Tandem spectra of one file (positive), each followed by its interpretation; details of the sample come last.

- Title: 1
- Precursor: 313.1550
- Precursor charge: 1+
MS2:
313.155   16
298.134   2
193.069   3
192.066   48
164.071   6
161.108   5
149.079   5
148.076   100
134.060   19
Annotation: Ion C18H21N2O3+, likely [M+H]+ of C18H20N2O3; structure open. Likely class: Benzene and substituted derivatives. Elutes at 17.2 min.
Assigned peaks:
134.060 C8H8NO+
148.076 C9H10NO+
161.108 C10H13N2+
164.071 C9H10NO2+
192.066 C10H10NO3+
313.155 C18H21N2O3+ (precursor)
Structure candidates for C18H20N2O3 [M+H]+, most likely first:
COC(=O)c1ccc(N(C)C(=O)c2ccc(N(C)C)cc2)cc1 (in silico): 0.10
other: 0.90

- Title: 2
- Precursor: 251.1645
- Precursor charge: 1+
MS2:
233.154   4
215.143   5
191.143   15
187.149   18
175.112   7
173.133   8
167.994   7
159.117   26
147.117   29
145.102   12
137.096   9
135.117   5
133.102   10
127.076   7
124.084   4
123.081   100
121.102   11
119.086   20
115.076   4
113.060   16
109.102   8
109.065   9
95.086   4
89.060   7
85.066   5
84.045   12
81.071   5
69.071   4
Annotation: Composition C15H23O3+; not identified further. Elutes at 16.6 min.
Assigned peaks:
69.071 C5H9+
81.071 C6H9+
85.066 C5H9O+
95.086 C7H11+
109.065 C7H9O+
109.102 C8H13+
113.060 C6H9O2+
119.086 C9H11+
121.102 C9H13+
123.081 C8H11O+
127.076 C7H11O2+
133.102 C10H13+
135.117 C10H15+
137.096 C9H13O+
145.102 C11H13+
147.117 C11H15+
159.117 C12H15+ (loss of C3H8O3)
173.133 C13H17+ (loss of C2H6O3)
175.112 C12H15O+ (loss of C3H8O2)
187.149 C14H19+ (loss of CH2O2 + H2O)
191.143 C13H19O+ (loss of C2H4O2)
215.143 C15H19O+ (loss of 2 H2O)
233.154 C15H21O2+ (loss of H2O)

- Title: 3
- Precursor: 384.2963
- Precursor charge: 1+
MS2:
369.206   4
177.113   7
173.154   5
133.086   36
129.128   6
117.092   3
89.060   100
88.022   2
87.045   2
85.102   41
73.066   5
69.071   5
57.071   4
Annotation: Ion C18H42NO7+, likely [M+NH4]+ of C18H38O7; structure open. Likely class: Organooxygen compounds. Elutes at 15.4 min.
Assigned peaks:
69.071 C5H9+
73.066 C4H9O+
85.102 C6H13+
89.060 C4H9O2+
129.128 C8H17O+
133.086 C6H13O3+
173.154 C10H21O2+
177.113 C8H17O4+
Structure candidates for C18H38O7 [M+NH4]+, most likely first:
CCCCCCOCCOCCOCCOCCOCCOCCO: 0.16
CCC(C)CCOCCOCCOCCOCCOCCOCCO: 0.10
CC(C)CCCOCCOCCOCCOCCOCCOCCO (in silico): 0.04
other: 0.70

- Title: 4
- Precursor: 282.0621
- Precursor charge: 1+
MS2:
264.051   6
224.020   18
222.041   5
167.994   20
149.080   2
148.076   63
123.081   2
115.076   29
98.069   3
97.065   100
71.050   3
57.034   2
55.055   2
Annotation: Ion C13H16NO2S2+, likely [M+H]+ of C13H15NO2S2; structure open. Likely class: Benzothiazoles. Elutes at 16.6 min.
Assigned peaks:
97.065 C6H9O+
115.076 C6H11O2+
148.076 C9H10NO+
167.994 C7H6NS2+
222.041 C11H12NS2+ (loss of C2H4O2)
224.020 C10H10NOS2+ (loss of C3H6O)
Structure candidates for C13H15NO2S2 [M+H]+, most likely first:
CC(=O)CC(O)CCSc1nc2ccccc2s1 (in silico): 0.07
CC(=O)CC(C)(O)CSc1nc2ccccc2s1 (in silico): 0.05
other: 0.88

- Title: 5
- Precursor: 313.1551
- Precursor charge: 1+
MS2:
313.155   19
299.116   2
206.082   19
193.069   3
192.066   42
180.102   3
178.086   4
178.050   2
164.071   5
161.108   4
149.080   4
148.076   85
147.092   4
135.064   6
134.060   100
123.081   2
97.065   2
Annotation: Ion C18H21N2O3+, likely [M+H]+ of C18H20N2O3; structure open. Elutes at 16.7 min.
Assigned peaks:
134.060 C8H8NO+
147.092 C9H11N2+
148.076 C9H10NO+
161.108 C10H13N2+
164.071 C9H10NO2+
192.066 C10H10NO3+
206.082 C11H12NO3+
313.155 C18H21N2O3+ (precursor)
Structure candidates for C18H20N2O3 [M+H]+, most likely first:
[4-(dimethylamino)benzoyl] 4-(dimethylamino)benzoate, CN(C)c1ccc(C(=O)OC(=O)c2ccc(N(C)C)cc2)cc1: 0.08
CN(C)c1ccc(C(=O)N(C)c2ccc3c(c2)OCCO3)cc1: 0.04
other: 0.88

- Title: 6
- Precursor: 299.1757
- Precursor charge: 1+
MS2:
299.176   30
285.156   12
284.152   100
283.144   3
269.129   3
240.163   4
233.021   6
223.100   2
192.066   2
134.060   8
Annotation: Best ion formula, uncertain: C18H23N2O2+. Elutes at 17.3 min.
Assigned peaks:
134.060 C8H8NO+
284.152 C17H20N2O2+•
299.176 C18H23N2O2+ (precursor)

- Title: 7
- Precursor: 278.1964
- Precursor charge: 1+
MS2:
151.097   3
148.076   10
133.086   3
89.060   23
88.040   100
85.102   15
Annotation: Composition C13H28NO5+; not identified further. Likely class: Carboxylic acids and derivatives. Elutes at 15.8 min.
Assigned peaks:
85.102 C6H13+
88.040 C3H6NO2+
89.060 C4H9O2+
148.076 C9H10NO+

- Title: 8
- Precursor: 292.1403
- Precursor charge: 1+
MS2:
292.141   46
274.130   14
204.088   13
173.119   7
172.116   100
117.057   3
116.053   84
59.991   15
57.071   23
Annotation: Composition C13H26NO2S2+; not identified further. Elutes at 16.9 min.
Assigned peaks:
57.071 C4H9+
59.991 CH2NS+
116.053 C5H10NS+
172.116 C9H18NS+
204.088 C9H18NS2+ (loss of C4H8O2)
274.130 C13H24NOS2+ (loss of H2O)
292.141 C13H26NO2S2+ (precursor)

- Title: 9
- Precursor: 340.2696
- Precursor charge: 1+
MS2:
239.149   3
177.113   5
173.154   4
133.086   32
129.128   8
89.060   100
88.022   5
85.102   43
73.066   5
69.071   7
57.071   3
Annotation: Ion C16H38NO6+, likely [M+NH4]+ of C16H34O6; structure open. Likely class: Organooxygen compounds. Elutes at 15.1 min.
Assigned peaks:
69.071 C5H9+
73.066 C4H9O+
85.102 C6H13+
89.060 C4H9O2+
129.128 C8H17O+
133.086 C6H13O3+
177.113 C8H17O4+
Structure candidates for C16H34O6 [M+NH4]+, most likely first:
2-[2-[2-[2-(2-hexoxyethoxy)ethoxy]ethoxy]ethoxy]ethanol, CCCCCCOCCOCCOCCOCCOCCO: 0.30
CC(C)CCCOCCOCCOCCOCCOCCO: 0.12
CCC(C)CCOCCOCCOCCOCCOCCO: 0.11
other: 0.47

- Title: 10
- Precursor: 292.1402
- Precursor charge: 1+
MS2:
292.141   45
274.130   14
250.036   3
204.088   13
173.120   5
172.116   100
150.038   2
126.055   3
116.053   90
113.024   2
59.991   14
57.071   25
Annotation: Composition C13H26NO2S2+; not identified further. Elutes at 16.4 min.
Assigned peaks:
57.071 C4H9+
59.991 CH2NS+
116.053 C5H10NS+
172.116 C9H18NS+
204.088 C9H18NS2+ (loss of C4H8O2)
274.130 C13H24NOS2+ (loss of H2O)
292.141 C13H26NO2S2+ (precursor)

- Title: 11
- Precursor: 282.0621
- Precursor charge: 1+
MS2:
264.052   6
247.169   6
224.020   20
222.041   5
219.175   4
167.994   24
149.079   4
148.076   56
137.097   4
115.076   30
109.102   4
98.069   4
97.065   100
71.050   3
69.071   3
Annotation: Ion C13H16NO2S2+, likely [M+H]+ of C13H15NO2S2; structure open. Likely class: Benzothiazoles. Elutes at 17.0 min.
Assigned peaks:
97.065 C6H9O+
115.076 C6H11O2+
148.076 C9H10NO+
167.994 C7H6NS2+
222.041 C11H12NS2+ (loss of C2H4O2)
224.020 C10H10NOS2+ (loss of C3H6O)
264.052 C13H14NOS2+ (loss of H2O)
Structure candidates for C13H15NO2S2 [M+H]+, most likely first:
CC(=O)CC(O)CCSc1nc2ccccc2s1 (in silico): 0.07
CC(=O)CC(C)(O)CSc1nc2ccccc2s1 (in silico): 0.05
other: 0.88

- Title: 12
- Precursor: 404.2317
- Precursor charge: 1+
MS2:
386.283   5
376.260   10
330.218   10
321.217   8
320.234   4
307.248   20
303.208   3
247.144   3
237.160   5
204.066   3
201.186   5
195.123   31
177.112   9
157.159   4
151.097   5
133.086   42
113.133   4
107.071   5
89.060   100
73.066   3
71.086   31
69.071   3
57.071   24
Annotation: Ion C16H38NO8S+, likely [M+NH4]+ of C16H34O8S; structure open. Likely class: Organic sulfuric acids and derivatives. Elutes at 17.1 min.
Assigned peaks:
57.071 C4H9+
71.086 C5H11+
89.060 C4H9O2+
107.071 C4H11O3+
133.086 C6H13O3+
151.097 C6H15O4+
177.112 C8H17O4+
195.123 C8H19O5+
201.186 C12H25O2+
307.248 C16H35O5+ (loss of H3NO3S)
Structure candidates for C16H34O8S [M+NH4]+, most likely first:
CCCCCCCCOCCOCCOCCOCCOS(=O)(=O)O (in silico): 0.20
CCCCC(CC)COCCOCCOCCOCCOS(=O)(=O)O: 0.04
other: 0.76

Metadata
Source given for the study: environmental samples
Sample metadata: method: hydroxyl derivatization
Title: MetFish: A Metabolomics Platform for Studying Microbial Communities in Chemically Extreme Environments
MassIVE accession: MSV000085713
